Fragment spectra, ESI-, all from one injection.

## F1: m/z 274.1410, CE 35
89.0241/100 (C3H5O3-)
74.0242/26 (C2H4NO2-)
88.0399/15 (C3H6NO2-)
143.1185/12 (C7H15N2O-)
87.0081/10 (C3H3O3-)
71.0133/10 (C3H3O2-)
244.1297/10 (C10H18N3O4- loss of CH2O)
100.0397/8 (C4H6NO2-)
177.0402/7
232.0826/7
189.0804/7
274.1404/7 (C11H20N3O5- (precursor))
55.0185/6 (C3H3O-)
C11H20N3O5-; most likely C11H21N3O5 as [M-H]-. No structure assigned. Confidence 0.98. RT = 2.9 min

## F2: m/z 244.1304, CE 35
59.0135/100 (C2H3O2-)
129.1030/13 (C6H13N2O-)
94.9246/12
226.1191/12 (C10H16N3O3- loss of H2O)
74.0242/9 (C2H4NO2-)
244.1294/9 (C10H18N3O4- (precursor))
130.0869/8 (C6H12NO2-)
150.0012/8
79.9569/7
60.0168/6
111.0128/6
223.0536/6
149.9827/6
103.0966/6
51.0678/5
103.9268/5
150.0100/5
Ion formula C10H18N3O4-; adduct and structure open. Confidence 0.99. RT = 2.9 min

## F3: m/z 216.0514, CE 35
86.0244/100 (C3H4NO2-)
172.0613/41 (C7H10NO4- loss of CO2)
82.0293/12 (C4H4NO-)
128.0712/11 (C6H10NO2- loss of C2O4)
84.0452/9 (C4H6NO-)
142.0700/8
155.8158/8
185.0560/7
54.9476/7
63.0600/7
64.9555/6
C8H10NO6-; most likely C8H11NO6 as [M-H]-. No structure assigned. Likely class: Carboxylic acids and derivatives. Confidence 0.96. RT = 3.0 min.
Possible structures for C8H11NO6 [M-H]- (probability): 2-(2-oxopropanoylamino)pentanedioic acid, CC(=O)C(=O)NC(CCC(=O)O)C(=O)O (0.34) | O=C(O)CCCNC(=O)C(=O)CC(=O)O (in silico) (0.13) | something else (0.53)

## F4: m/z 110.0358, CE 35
67.0298/100 (C3H3N2- loss of HNCO)
110.0354/31 (C4H4N3O- (precursor))
68.0673/13
62.0883/13
72.9429/12
58.8988/11
82.0766/11
C4H4N3O-; most likely C4H5N3O as [M-H]-. No structure assigned. Confidence 0.95. RT = 3.1 min.
Possible structures for C4H5N3O [M-H]- (probability): Cytosine, N=c1ccnc(O)[nH]1 (0.13) | something else (0.87)

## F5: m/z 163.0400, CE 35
91.0549/100 (C7H7- loss of C2O3)
143.1028/7
61.9878/7
108.9585/7
69.0153/6
65.9122/6
142.1737/6
C9H7O3-; most likely C9H8O3 as [M-H]-. No structure assigned. Confidence 0.96. RT = 3.1 min.
Possible structures for C9H8O3 [M-H]- (probability): Phenylpyruvic acid, O=C(O)C(=O)Cc1ccccc1 (0.45) | 4-oxatricyclo[5.2.1.02,6]dec-1-ene-3,5-dione, O=C1OC(=O)C2C1=C1CCC2C1 (0.07) | something else (0.48)

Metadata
Organism or sample type: Vibrio cholerae
Instrument: Thermo Fusion Orbitrap
Strain: N16961 background
Method: hilic neg
Material: bacterial cells
This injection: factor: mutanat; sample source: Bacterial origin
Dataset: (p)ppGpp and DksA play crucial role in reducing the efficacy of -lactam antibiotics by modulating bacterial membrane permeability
